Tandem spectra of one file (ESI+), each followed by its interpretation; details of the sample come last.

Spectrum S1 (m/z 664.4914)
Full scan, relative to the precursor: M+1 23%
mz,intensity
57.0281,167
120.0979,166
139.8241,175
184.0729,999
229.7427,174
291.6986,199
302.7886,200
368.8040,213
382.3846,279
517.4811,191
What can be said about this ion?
Fragments are those of a phosphatidylcholine. Mass fits PC 27:0, C35H70NO8P, as [M+H]+. tR 8.4 min. Collision energy 30.
Peak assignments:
- 184.0729 C5H15NO4P+

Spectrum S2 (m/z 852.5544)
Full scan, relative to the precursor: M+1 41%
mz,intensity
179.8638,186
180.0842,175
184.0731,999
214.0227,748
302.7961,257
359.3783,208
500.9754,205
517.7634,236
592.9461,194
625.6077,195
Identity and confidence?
Fragments are those of a phosphatidylcholine. Mass fits PC 42:11, C50H78NO8P, as [M+H]+. tR 8.5 min. Collision energy 30.
Peak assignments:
- 184.0731 C5H15NO4P+

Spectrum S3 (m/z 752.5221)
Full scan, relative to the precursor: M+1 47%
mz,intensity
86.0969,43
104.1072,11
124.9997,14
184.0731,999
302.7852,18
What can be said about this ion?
Lipid: PC 34:5 (C42H74NO8P, [M+H]+). tR 8.5 min. Collision energy 30.
Peak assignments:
- 184.0731 C5H15NO4P+
- 86.0969 C5H12N+

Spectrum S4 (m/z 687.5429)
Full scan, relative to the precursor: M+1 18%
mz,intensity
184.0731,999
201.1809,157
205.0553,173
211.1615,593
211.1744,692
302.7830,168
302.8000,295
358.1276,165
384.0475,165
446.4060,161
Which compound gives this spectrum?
SM 33:2;O2, C38H75N2O6P, [M+H]+; sphingomyelin by its class-specific fragments. tR 8.6 min. Collision energy 30.
Peak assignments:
- 184.0731 C5H15NO4P+

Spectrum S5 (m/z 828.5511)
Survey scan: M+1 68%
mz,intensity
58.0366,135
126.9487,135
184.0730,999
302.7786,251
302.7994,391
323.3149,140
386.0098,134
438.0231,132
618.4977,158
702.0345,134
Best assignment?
phosphatidylcholine; PC 40:9; C48H78NO8P; [M+H]+. Only the total of carbons and double bonds is known. tR 8.6 min. Collision energy 30.
Peak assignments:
- 184.0730 C5H15NO4P+

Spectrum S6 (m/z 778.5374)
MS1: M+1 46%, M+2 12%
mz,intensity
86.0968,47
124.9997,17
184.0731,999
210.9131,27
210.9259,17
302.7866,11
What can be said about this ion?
Level 3: PC 36:6 | C44H76NO8P | [M+H]+. tR 8.7 min. Collision energy 30.
Peak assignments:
- 184.0731 C5H15NO4P+
- 86.0968 C5H12N+

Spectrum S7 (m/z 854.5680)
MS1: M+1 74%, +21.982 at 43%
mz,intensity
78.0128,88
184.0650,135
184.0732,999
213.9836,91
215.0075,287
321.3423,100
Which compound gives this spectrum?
PC 42:10, C50H80NO8P, [M+H]+; phosphatidylcholine by its class-specific fragments. tR 8.8 min. Collision energy 30.
Peak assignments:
- 184.0732 C5H15NO4P+

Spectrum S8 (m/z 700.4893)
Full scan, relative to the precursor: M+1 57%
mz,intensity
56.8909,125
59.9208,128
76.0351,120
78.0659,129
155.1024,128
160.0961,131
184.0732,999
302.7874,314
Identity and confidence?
[M+H]+ of PC 30:3, C38H70NO8P (rule-based lipid annotation). Only the total of carbons and double bonds is known. tR 8.8 min. Collision energy 30.
Peak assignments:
- 184.0732 C5H15NO4P+

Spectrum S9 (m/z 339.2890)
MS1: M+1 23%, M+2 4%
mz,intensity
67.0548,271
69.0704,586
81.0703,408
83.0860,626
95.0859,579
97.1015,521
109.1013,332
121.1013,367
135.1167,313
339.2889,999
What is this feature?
Composition C21H39O3+; not identified further. Likely class: Glycerolipids. tR 8.9 min. Collision energy 30.
Peak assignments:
- 339.2889 precursor
- 135.1167 C10H15+
- 121.1013 C9H13+
- 109.1013 C8H13+
- 97.1015 C7H13+
- 95.0859 C7H11+
- 83.0860 C6H11+
- 81.0703 C6H9+
- 69.0704 C5H9+
- 67.0548 C5H7+

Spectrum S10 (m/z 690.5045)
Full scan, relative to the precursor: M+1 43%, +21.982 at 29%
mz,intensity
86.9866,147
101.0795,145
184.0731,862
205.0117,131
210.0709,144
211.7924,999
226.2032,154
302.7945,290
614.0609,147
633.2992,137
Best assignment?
Lipid: PC 29:1 (C37H72NO8P, [M+H]+). tR 8.9 min. Collision energy 30.
Peak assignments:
- 205.0117 C3H10O8P+
- 184.0731 C5H15NO4P+

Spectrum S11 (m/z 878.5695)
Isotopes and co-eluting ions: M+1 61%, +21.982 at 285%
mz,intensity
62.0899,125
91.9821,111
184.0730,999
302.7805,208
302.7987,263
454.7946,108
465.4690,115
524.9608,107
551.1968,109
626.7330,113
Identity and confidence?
[M+H]+ of PC 44:12, C52H80NO8P (rule-based lipid annotation). tR 8.9 min. Collision energy 30.
Peak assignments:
- 465.4690 C31H61O2+
- 184.0730 C5H15NO4P+

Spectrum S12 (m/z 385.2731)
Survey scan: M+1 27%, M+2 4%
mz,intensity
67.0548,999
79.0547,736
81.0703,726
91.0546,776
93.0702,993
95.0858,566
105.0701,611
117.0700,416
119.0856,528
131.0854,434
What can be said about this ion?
Composition C25H37O3+; not identified further. tR 8.9 min. Collision energy 30.
Peak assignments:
- 131.0854 C10H11+
- 119.0856 C9H11+
- 117.0700 C9H9+
- 105.0701 C8H9+
- 95.0858 C7H11+
- 93.0702 C7H9+
- 91.0546 C7H7+
- 81.0703 C6H9+
- 79.0547 C6H7+
- 67.0548 C5H7+

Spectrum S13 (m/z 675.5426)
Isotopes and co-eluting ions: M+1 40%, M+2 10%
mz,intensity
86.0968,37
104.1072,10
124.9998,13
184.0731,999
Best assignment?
Likely formula C37H75N2O6P ([M+H]+, ion C37H76N2O6P+). tR 9.0 min. Collision energy 30.
Peak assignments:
- 184.0731 C5H15NO4P+

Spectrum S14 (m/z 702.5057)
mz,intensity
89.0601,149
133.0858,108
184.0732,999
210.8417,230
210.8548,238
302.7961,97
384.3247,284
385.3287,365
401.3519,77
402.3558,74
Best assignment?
[M+H]+ of PC 30:2, C38H72NO8P. tR 9.0 min. Collision energy 30.
Peak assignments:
- 184.0732 C5H15NO4P+

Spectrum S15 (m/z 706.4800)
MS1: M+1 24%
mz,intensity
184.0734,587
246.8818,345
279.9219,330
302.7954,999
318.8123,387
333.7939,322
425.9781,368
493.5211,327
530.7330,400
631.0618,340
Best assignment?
Lipid: PC O-32:7 (C40H68NO7P, [M+H]+). tR 9.1 min. Collision energy 30.
Peak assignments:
- 184.0734 C5H15NO4P+

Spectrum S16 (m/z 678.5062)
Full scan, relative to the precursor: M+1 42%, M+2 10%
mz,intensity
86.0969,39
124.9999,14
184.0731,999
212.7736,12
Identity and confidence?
Likely formula C36H72NO8P ([M+H]+, ion C36H73NO8P+). tR 9.2 min. Collision energy 30.
Peak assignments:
- 184.0731 C5H15NO4P+

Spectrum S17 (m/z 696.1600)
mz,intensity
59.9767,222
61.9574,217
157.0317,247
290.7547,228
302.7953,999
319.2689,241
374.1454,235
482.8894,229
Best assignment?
Not annotated. tR 9.2 min. Collision energy 30.

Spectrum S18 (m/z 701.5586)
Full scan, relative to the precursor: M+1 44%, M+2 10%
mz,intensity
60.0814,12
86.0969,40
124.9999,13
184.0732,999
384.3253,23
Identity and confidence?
Lipid: SM 34:2;O2 (C39H77N2O6P, [M+H]+). tR 9.2 min. Collision energy 30.
Peak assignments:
- 184.0732 C5H15NO4P+

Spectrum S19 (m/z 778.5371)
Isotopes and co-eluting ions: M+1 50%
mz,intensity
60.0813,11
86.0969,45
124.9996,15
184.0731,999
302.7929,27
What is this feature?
Level 3: PC 36:6 | C44H76NO8P | [M+H]+. tR 9.2 min. Collision energy 30.
Peak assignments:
- 184.0731 C5H15NO4P+
- 86.0969 C5H12N+

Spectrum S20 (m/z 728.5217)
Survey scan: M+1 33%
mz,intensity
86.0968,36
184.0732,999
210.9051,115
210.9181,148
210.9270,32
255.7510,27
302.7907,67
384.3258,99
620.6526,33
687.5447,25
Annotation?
phosphatidylcholine; PC 32:3; C40H74NO8P; [M+H]+. tR 9.3 min. Collision energy 30.
Peak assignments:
- 384.3258 C26H42NO+
- 184.0732 C5H15NO4P+

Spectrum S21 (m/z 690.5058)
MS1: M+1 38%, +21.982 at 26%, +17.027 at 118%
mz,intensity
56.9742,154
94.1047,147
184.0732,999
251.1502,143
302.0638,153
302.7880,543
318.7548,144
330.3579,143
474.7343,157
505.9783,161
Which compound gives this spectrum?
[M+H]+ of PC 29:1, C37H72NO8P (rule-based lipid annotation). tR 9.3 min. Collision energy 30.
Peak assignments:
- 184.0732 C5H15NO4P+

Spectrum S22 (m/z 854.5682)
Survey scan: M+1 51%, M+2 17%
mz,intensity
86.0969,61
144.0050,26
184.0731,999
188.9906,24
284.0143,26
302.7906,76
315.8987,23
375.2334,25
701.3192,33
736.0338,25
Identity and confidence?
[M+H]+ of PC 42:10, C50H80NO8P (rule-based lipid annotation). tR 9.4 min. Collision energy 30.
Peak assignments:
- 184.0731 C5H15NO4P+
- 86.0969 C5H12N+

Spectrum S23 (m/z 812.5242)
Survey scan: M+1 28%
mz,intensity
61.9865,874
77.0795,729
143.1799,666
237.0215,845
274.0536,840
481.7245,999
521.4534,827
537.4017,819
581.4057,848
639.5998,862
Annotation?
No confident match or formula. tR 9.4 min. Collision energy 30.

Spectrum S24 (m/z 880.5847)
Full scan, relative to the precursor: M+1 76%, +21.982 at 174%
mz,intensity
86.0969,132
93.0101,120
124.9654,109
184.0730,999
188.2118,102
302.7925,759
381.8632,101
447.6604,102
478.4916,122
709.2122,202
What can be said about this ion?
phosphatidylcholine; PC 44:11; C52H82NO8P; [M+H]+. tR 9.4 min. Collision energy 30.
Peak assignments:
- 184.0730 C5H15NO4P+
- 86.0969 C5H12N+

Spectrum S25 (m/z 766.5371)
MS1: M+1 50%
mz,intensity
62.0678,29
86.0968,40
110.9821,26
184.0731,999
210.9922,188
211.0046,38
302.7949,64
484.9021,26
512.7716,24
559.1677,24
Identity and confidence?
Composition C43H77NO8P+; not identified further. Likely class: Glycerophospholipids. tR 9.4 min. Collision energy 30.
Peak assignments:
- 184.0731 C5H15NO4P+

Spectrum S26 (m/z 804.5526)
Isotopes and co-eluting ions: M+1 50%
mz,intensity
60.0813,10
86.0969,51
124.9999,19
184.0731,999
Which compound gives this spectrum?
Likely formula C46H78NO8P ([M+H]+, ion C46H79NO8P+). Likely class: Glycerophospholipids. tR 9.4 min. Collision energy 30.
Peak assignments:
- 184.0731 C5H15NO4P+
- 86.0969 C5H12N+

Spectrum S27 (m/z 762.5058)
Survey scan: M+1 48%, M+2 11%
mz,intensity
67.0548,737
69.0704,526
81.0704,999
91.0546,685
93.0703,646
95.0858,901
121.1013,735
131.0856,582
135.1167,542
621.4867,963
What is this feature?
[M+H]+ of PE 38:7, C43H72NO8P (rule-based lipid annotation). tR 9.4 min. Collision energy 30.
Peak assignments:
- 135.1167 C10H15+
- 131.0856 C10H11+
- 121.1013 C9H13+
- 95.0858 C7H11+
- 93.0703 C7H9+
- 91.0546 C7H7+
- 81.0704 C6H9+
- 69.0704 C5H9+
- 67.0548 C5H7+

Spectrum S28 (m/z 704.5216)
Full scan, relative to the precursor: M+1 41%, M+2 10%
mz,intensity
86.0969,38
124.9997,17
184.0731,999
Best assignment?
[M+H]+ of PC 30:1, C38H74NO8P. tR 9.5 min. Collision energy 30.
Peak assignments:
- 184.0731 C5H15NO4P+

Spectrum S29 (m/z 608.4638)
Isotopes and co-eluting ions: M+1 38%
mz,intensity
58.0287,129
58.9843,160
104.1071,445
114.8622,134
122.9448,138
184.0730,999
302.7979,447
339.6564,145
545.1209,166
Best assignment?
LPC 24:0, C32H66NO7P, [M+H]+; lysophosphatidylcholine by its class-specific fragments. tR 9.5 min. Collision energy 30.
Peak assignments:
- 184.0730 C5H15NO4P+
- 104.1071 C5H14NO+
- 58.0287 C2H4NO+

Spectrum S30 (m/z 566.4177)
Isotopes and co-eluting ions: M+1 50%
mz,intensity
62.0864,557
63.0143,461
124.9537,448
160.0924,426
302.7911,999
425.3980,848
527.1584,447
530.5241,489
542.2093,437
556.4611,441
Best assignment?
Fragments are those of a lysophosphatidylethanolamine. Mass fits LPE 24:0, C29H60NO7P, as [M+H]+. tR 9.6 min. Collision energy 30.

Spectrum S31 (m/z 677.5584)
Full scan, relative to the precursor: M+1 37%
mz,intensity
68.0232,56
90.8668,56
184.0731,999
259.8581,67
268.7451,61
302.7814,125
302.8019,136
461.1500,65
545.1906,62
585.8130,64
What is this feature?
Lipid: SM 32:0;O2 (C37H77N2O6P, [M+H]+). tR 9.7 min. Collision energy 30.
Peak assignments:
- 184.0731 C5H15NO4P+

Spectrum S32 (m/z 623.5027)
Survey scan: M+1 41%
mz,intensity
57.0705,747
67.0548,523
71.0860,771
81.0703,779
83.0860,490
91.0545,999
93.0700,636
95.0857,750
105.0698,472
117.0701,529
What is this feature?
Composition C41H67O4+; not identified further. tR 9.7 min. Collision energy 30.
Peak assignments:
- 117.0701 C9H9+
- 105.0698 C8H9+
- 95.0857 C7H11+
- 93.0700 C7H9+
- 91.0545 C7H7+
- 83.0860 C6H11+
- 81.0703 C6H9+
- 71.0860 C5H11+
- 67.0548 C5H7+
- 57.0705 C4H9+

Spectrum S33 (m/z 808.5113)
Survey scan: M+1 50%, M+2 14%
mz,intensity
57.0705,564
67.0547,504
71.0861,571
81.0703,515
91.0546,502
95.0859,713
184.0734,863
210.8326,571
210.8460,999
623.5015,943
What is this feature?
Level 3: PS 38:6 | C44H74NO10P | [M+H]+. Only the total of carbons and double bonds is known. tR 9.7 min. Collision energy 30.
Peak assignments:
- 95.0859 C7H11+
- 91.0546 C7H7+
- 81.0703 C6H9+
- 71.0861 C5H11+
- 67.0547 C5H7+
- 57.0705 C4H9+

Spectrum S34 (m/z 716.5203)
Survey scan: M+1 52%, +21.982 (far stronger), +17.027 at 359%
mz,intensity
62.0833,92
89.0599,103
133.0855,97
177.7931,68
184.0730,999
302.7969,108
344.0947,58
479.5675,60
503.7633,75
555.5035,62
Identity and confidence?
Formula only (level 4): ion C39H75NO8P+; adduct uncertain. tR 9.7 min. Collision energy 30.
Peak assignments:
- 184.0730 C5H15NO4P+

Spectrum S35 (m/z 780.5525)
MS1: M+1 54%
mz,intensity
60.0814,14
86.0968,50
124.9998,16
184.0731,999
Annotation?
Likely formula C44H78NO8P ([M+H]+, ion C44H79NO8P+). tR 9.8 min. Collision energy 30.
Peak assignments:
- 184.0731 C5H15NO4P+
- 86.0968 C5H12N+

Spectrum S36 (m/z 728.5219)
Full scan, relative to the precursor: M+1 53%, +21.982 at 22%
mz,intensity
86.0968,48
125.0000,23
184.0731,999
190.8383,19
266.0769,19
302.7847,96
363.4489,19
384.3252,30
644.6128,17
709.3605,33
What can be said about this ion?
Level 3: PC 32:3 | C40H74NO8P | [M+H]+. tR 9.8 min. Collision energy 30.
Peak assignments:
- 184.0731 C5H15NO4P+
- 86.0968 C5H12N+

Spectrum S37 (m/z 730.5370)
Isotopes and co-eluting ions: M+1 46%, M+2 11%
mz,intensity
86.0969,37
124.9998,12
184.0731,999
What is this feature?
Composition C40H77NO8P+; not identified further. tR 9.8 min. Collision energy 30.
Peak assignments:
- 184.0731 C5H15NO4P+

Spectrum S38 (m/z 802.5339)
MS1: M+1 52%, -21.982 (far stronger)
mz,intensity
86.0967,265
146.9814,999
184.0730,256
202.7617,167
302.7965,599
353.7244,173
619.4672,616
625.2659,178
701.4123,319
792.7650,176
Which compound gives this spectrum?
[M+Na]+ of PC 36:5, C44H78NO8P. This ion alone may not settle the call. tR 9.8 min. Collision energy 30.
Peak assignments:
- 619.4672 C32H69NaO7P+
- 146.9814 C2H5NaO4P+
- 86.0967 C5H12N+

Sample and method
Mass spectrometer: Thermo Q Exactive HF-X Orbitrap
Method: data-dependent MS2, positive mode
Run type: pooled QC
Run details: material: Hep3B Cells; chromatography: Reversed phase; Thermo Accucore C30 (150 x 2.1mm,2.6um)
Title: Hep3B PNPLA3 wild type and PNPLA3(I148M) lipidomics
